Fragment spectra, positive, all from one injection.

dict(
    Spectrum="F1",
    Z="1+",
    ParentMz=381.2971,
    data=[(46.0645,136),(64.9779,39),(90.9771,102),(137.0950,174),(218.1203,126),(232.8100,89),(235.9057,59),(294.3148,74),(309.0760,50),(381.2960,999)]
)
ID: No annotation.

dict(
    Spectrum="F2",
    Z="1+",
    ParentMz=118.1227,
    data=[(44.0500,999,"C2H6N+ (C4H10O lost)"),(45.0340,591,"C2H5O+ (C4H11N lost)"),(46.0657,73,"C2H8N+ (C4H8O lost)"),(58.0652,437,"C3H8N+ (C3H8O lost)"),(59.0730,127),(67.9351,106),(72.0811,691,"C4H10N+ (C2H6O lost)"),(74.0962,318,"C4H12N+ (C2H4O lost)"),(100.1120,696,"C6H14N+ (H2O lost)"),(118.1220,269,"C6H16NO+ (precursor)")]
)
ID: [M+H]+ of N,N-Diethylethanolamine (C6H15NO); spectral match. CCN(CC)CCO. (Organonitrogen compounds).

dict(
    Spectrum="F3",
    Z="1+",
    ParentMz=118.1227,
    data=[(44.0496,965,"C2H6N+ (C4H10O lost)"),(45.0337,476,"C2H5O+ (C4H11N lost)"),(46.0650,56,"C2H8N+ (C4H8O lost)"),(58.0657,264,"C3H8N+ (C3H8O lost)"),(59.0728,204),(72.0809,999,"C4H10N+ (C2H6O lost)"),(74.0964,513,"C4H12N+ (C2H4O lost)"),(90.0906,46),(100.1120,885,"C6H14N+ (H2O lost)"),(118.1223,424,"C6H16NO+ (precursor)")]
)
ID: C6H15NO, seen as [M+H]+. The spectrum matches N,N-Diethylethanolamine, CCN(CC)CCO (MSI level 2). Belongs to Organic nitrogen compounds / Organonitrogen compounds.

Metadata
Organism or sample type: Homo sapiens
Instrument: 6545 Q-TOF LC/MS
Dataset: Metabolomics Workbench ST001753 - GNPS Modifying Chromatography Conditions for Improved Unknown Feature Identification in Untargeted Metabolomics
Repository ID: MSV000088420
